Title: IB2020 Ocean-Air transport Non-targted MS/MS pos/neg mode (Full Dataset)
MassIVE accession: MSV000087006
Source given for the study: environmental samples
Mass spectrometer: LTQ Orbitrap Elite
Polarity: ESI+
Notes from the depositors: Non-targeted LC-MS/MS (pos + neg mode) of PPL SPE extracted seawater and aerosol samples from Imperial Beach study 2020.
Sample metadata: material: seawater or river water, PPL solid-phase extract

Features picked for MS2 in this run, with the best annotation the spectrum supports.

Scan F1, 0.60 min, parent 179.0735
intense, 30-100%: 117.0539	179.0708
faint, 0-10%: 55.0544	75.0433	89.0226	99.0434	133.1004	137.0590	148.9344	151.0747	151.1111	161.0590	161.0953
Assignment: C7H14O3S, [M+H]+: OC(CC[S+](C)C)CC(=O)[O-] or an isomer (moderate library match). Compound class: Organic acids and derivatives / Hydroxy acids and derivatives.
Annotated peaks: 179.0708 C7H15O3S+ precursor; 117.0539 C5H9O3+; 99.0434 C5H7O2+; 89.0226 C3H5O3+; 75.0433 C3H7O2+; 55.0544 C4H7+

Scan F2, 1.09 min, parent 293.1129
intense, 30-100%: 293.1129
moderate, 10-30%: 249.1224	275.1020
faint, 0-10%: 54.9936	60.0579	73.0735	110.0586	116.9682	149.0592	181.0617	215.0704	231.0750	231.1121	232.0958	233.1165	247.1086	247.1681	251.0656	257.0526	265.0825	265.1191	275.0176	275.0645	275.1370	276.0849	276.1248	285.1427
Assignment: Composition C14H17N2O5+; not identified further. Estimated probability 0.95.
Annotated peaks: 293.1129 C14H17N2O5+ precursor; 276.0849 C14H14NO5+; 275.1020 C14H15N2O4+; 251.0656 C11H11N2O5+; 249.1224 C13H17N2O3+; 232.0958 C13H14NO3+; 231.1121 C13H15N2O2+; 231.0750 C12H11N2O3+

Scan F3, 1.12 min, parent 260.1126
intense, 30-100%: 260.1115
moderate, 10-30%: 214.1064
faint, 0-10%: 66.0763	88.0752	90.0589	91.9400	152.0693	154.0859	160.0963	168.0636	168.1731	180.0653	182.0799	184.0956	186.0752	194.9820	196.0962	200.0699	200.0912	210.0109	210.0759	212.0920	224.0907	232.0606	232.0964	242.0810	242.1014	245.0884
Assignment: Likely formula C11H17NO6 ([M+H]+, ion C11H18NO6+). Likely class: Carboxylic acids and derivatives. Estimated probability 0.91.
Annotated peaks: 260.1115 C11H18NO6+ precursor; 242.1014 C11H16NO5+; 224.0907 C11H14NO4+; 214.1064 C10H16NO4+; 210.0759 C10H12NO4+; 200.0912 C9H14NO4+; 196.0962 C10H14NO3+; 186.0752 C8H12NO4+; 184.0956 C9H14NO3+; 182.0799 C9H12NO3+; 180.0653 C9H10NO3+; 160.0963 C7H14NO3+; 154.0859 C8H12NO2+; 152.0693 C8H10NO2+; 88.0752 C4H10NO+

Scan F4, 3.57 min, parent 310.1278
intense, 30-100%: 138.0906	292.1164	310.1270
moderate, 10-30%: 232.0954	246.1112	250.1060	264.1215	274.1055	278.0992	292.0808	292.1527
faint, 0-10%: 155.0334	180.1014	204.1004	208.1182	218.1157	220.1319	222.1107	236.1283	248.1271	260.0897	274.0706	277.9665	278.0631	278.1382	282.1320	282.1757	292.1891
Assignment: Composition C15H20NO6+; not identified further. Estimated probability 1.00.
Annotated peaks: 310.1270 C15H20NO6+ precursor; 292.1164 C15H18NO5+; 282.1320 C14H20NO5+; 274.1055 C15H16NO4+; 264.1215 C14H18NO4+; 260.0897 C14H14NO4+; 250.1060 C13H16NO4+; 248.1271 C14H18NO3+; 246.1112 C14H16NO3+; 232.0954 C13H14NO3+; 222.1107 C12H16NO3+; 220.1319 C13H18NO2+; 218.1157 C13H16NO2+; 204.1004 C12H14NO2+; 180.1014 C10H14NO2+; 155.0334 C7H7O4+; 138.0906 C8H12NO+

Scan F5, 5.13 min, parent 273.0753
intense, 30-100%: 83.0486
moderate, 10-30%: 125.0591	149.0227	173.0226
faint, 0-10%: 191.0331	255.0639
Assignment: Composition C15H13O5+; not identified further. Estimated probability 1.00.
Annotated peaks: 255.0639 C15H11O4+; 191.0331 C10H7O4+; 149.0227 C8H5O3+; 125.0591 C7H9O2+; 83.0486 C5H7O+

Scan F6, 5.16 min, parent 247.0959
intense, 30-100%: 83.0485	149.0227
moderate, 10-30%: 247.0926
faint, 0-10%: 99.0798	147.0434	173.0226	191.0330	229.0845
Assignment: Composition C14H15O4+; not identified further. Estimated probability 1.00.
Annotated peaks: 247.0926 C14H15O4+ precursor; 191.0330 C10H7O4+; 149.0227 C8H5O3+; 147.0434 C9H7O2+; 83.0485 C5H7O+

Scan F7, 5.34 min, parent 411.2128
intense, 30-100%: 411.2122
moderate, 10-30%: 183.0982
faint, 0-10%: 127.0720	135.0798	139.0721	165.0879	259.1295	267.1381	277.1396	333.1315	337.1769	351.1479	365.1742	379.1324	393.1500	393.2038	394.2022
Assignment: Likely formula C21H26N6O3 ([M+H]+, ion C21H27N6O3+). Likely class: Benzene and substituted derivatives. Estimated probability 0.91.
Annotated peaks: 411.2122 C21H27N6O3+ precursor; 277.1396 C12H17N6O2+; 259.1295 C12H15N6O+; 183.0982 C6H11N6O+; 165.0879 C6H9N6+; 135.0798 C9H11O+
Chance of each structure for C21H26N6O3 [M+H]+: CC(C)(c1ccc(O)cc1)c1ccc(OCC(O)CNc2nc(N)nc(N)n2)cc1 (in silico) (0.21); not listed (0.79)

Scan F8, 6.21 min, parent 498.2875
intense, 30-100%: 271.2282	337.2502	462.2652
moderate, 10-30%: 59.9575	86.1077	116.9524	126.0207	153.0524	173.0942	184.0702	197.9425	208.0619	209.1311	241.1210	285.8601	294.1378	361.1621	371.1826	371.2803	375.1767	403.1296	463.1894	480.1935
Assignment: Composition C26H44NO6S+; not identified further. Likely class: Steroids and steroid derivatives. Estimated probability 0.99.
Annotated peaks: 462.2652 C26H40NO4S+; 371.2803 C24H37NO2+•; 337.2502 C24H33O+; 271.2282 C19H29N+•; 241.1210 C16H17O2+; 209.1311 C16H17+; 208.0619 C7H14NO4S+; 126.0207 C2H8NO3S+

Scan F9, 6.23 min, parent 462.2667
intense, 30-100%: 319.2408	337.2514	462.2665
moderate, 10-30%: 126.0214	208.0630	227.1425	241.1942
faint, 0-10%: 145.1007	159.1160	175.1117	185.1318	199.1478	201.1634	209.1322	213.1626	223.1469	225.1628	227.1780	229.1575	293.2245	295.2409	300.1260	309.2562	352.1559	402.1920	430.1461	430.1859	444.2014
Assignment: Tentative composition C26H40NO4S+. Estimated probability 0.64. Co-elutes with F8, which gives this ion as a fragment: possibly formed in the source.
Annotated peaks: 462.2665 C26H40NO4S+ precursor; 337.2514 C24H33O+; 319.2408 C24H31+; 309.2562 C23H33+; 295.2409 C22H31+; 241.1942 C18H25+; 229.1575 C16H21O+; 227.1780 C17H23+; 227.1425 C16H19O+; 225.1628 C17H21+; 213.1626 C16H21+; 209.1322 C16H17+; 208.0630 C7H14NO4S+; 199.1478 C15H19+; 185.1318 C14H17+; 159.1160 C12H15+; 126.0214 C2H8NO3S+

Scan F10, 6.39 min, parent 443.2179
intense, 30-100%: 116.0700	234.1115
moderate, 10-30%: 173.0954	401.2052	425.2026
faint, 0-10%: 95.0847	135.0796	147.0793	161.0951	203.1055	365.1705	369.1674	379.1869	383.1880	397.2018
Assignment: Composition C24H31N2O6+; not identified further. Likely class: Benzene and substituted derivatives. Estimated probability 0.99.
Annotated peaks: 401.2052 C22H29N2O5+; 234.1115 C13H16NO3+; 173.0954 C12H13O+; 161.0951 C11H13O+; 116.0700 C5H10NO2+

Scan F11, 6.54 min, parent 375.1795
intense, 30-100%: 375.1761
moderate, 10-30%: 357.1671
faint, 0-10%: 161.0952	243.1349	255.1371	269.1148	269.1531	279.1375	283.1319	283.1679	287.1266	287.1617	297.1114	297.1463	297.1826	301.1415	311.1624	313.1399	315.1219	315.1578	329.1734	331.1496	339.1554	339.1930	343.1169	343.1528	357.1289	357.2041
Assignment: No annotation.

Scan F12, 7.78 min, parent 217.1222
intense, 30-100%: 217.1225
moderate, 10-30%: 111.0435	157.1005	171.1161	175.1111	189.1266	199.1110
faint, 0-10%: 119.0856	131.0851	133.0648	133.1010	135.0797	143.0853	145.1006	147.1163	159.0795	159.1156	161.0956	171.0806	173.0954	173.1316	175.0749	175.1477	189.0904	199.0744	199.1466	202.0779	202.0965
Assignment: Composition C14H17O2+; not identified further. Estimated probability 1.00.
Annotated peaks: 217.1225 C14H17O2+ precursor; 199.1110 C14H15O+; 189.1266 C13H17O+; 189.0904 C12H13O2+; 175.1111 C12H15O+; 175.0749 C11H11O2+; 173.1316 C13H17+; 173.0954 C12H13O+; 171.1161 C13H15+; 171.0806 C12H11O+; 161.0956 C11H13O+; 159.1156 C12H15+; 159.0795 C11H11O+; 157.1005 C12H13+; 147.1163 C11H15+; 145.1006 C11H13+; 143.0853 C11H11+; 135.0797 C9H11O+; 133.1010 C10H13+; 133.0648 C9H9O+; 131.0851 C10H11+; 119.0856 C9H11+; 111.0435 C6H7O2+

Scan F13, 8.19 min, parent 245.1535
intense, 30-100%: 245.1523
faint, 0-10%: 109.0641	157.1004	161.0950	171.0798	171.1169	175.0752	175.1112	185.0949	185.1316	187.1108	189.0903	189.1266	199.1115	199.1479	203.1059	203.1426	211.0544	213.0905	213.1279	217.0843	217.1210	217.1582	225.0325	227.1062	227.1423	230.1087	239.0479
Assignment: Composition C16H21O2+; not identified further. Estimated probability 1.00.
Annotated peaks: 245.1523 C16H21O2+ precursor; 227.1423 C16H19O+; 217.1582 C15H21O+; 217.1210 C14H17O2+; 203.1426 C14H19O+; 203.1059 C13H15O2+; 199.1479 C15H19+; 199.1115 C14H15O+; 189.1266 C13H17O+; 189.0903 C12H13O2+; 187.1108 C13H15O+; 185.1316 C14H17+; 185.0949 C13H13O+; 175.1112 C12H15O+; 175.0752 C11H11O2+; 171.1169 C13H15+; 171.0798 C12H11O+; 161.0950 C11H13O+; 157.1004 C12H13+; 109.0641 C7H9O+

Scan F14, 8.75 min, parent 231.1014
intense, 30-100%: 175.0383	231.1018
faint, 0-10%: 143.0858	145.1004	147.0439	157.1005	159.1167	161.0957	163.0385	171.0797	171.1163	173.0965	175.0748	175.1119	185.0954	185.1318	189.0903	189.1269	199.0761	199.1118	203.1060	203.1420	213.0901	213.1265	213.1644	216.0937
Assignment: Composition C14H15O3+; not identified further. Estimated probability 1.00.
Annotated peaks: 231.1018 C14H15O3+ precursor; 213.0901 C14H13O2+; 203.1060 C13H15O2+; 189.0903 C12H13O2+; 185.0954 C13H13O+; 175.0748 C11H11O2+; 175.0383 C10H7O3+; 171.0797 C12H11O+; 157.1005 C12H13+

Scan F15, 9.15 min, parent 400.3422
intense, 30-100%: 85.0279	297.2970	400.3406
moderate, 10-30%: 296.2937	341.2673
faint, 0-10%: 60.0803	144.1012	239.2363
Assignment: [M+H]+ of CAR 16:0, C23H45NO4 (rule-based lipid annotation).
Annotated peaks: 400.3406 C23H46NO4+ precursor; 341.2673 C20H37O4+; 296.2937 C19H38NO+; 239.2363 C16H31O+; 144.1012 C7H14NO2+; 85.0279 C4H5O2+; 60.0803 C3H10N+

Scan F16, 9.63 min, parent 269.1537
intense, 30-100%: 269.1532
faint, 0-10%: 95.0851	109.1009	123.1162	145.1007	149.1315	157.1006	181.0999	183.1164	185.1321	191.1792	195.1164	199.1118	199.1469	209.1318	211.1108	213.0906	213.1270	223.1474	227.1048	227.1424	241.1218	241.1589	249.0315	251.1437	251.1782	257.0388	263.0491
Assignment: Composition C18H21O2+; not identified further. Estimated probability 0.98.
Annotated peaks: 269.1532 C18H21O2+ precursor; 241.1218 C16H17O2+; 227.1424 C16H19O+; 227.1048 C15H15O2+; 223.1474 C17H19+; 213.1270 C15H17O+; 213.0906 C14H13O2+; 211.1108 C15H15O+; 209.1318 C16H17+; 199.1469 C15H19+; 199.1118 C14H15O+; 195.1164 C15H15+; 185.1321 C14H17+; 183.1164 C14H15+; 181.0999 C14H13+; 157.1006 C12H13+; 149.1315 C11H17+; 145.1007 C11H13+; 123.1162 C9H15+; 109.1009 C8H13+; 95.0851 C7H11+

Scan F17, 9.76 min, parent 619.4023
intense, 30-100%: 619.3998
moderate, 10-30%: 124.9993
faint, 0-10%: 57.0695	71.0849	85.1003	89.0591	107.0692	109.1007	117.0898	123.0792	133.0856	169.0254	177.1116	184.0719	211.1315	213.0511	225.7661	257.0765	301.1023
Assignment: Likely formula C30H60O11 ([M+Na]+, ion C30H60NaO11+). This ion alone may not settle the call. Estimated probability 0.90.
Annotated peaks: 619.3998 C30H60NaO11+ precursor; 211.1315 C12H19O3+; 184.0719 C9H12O4+•; 177.1116 C8H17O4+; 133.0856 C6H13O3+; 123.0792 C8H11O+; 117.0898 C6H13O2+; 109.1007 C8H13+; 107.0692 C4H11O3+; 89.0591 C4H9O2+; 85.1003 C6H13+; 71.0849 C5H11+; 57.0695 C4H9+

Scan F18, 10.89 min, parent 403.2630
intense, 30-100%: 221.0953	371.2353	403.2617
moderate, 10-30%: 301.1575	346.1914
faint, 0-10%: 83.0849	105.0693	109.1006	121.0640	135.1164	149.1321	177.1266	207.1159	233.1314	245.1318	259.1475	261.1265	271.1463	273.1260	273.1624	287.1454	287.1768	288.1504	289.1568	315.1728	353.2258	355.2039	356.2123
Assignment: Tentative composition C28H35O2+. Estimated probability 0.61.
Annotated peaks: 403.2617 C28H35O2+ precursor; 371.2353 C27H31O+; 355.2039 C26H27O+; 353.2258 C27H29+; 346.1914 C24H26O2+•; 315.1728 C23H23O+; 301.1575 C22H21O+; 273.1260 C20H17O+; 261.1265 C19H17O+; 233.1314 C18H17+; 221.0953 C16H13O+; 177.1266 C12H17O+; 105.0693 C8H9+

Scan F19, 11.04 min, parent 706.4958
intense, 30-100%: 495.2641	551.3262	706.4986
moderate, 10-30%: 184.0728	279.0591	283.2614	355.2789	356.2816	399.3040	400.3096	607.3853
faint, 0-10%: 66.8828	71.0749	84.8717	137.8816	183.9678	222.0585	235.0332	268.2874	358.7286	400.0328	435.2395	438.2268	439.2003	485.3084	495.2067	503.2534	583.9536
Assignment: Unknown.

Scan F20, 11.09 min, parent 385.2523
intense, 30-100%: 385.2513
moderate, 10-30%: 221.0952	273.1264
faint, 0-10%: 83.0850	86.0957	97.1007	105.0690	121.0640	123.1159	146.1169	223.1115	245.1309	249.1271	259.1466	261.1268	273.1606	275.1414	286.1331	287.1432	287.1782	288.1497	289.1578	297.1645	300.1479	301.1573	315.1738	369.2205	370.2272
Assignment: Formula only (level 4): ion C28H33O+; adduct uncertain.
Annotated peaks: 385.2513 C28H33O+ precursor; 370.2272 C27H30O+•; 369.2205 C27H29O+; 315.1738 C23H23O+; 301.1573 C22H21O+; 289.1578 C21H21O+; 288.1497 C21H20O+•; 287.1782 C22H23+; 286.1331 C21H18O+•; 275.1414 C20H19O+; 273.1264 C20H17O+; 261.1268 C19H17O+; 259.1466 C20H19+; 249.1271 C18H17O+; 245.1309 C19H17+; 223.1115 C16H15O+; 221.0952 C16H13O+; 123.1159 C9H15+; 121.0640 C8H9O+; 105.0690 C8H9+; 97.1007 C7H13+; 83.0850 C6H11+

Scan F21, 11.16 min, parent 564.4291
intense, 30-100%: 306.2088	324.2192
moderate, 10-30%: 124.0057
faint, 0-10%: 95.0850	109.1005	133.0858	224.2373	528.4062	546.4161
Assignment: Likely formula C30H61NO6S ([M+H]+, ion C30H62NO6S+). Likely class: Fatty Acyls. Estimated probability 0.99.
Annotated peaks: 528.4062 C30H58NO4S+; 324.2192 C15H34NO4S+; 306.2088 C15H32NO3S+; 124.0057 C2H6NO3S+
Chance of each structure for C30H61NO6S [M+H]+: CCCCCCCCCCCCCC(O)C(=O)NC(CS(=O)(=O)O)C(O)CCCCCCCCCCCC (0.13); not listed (0.87)
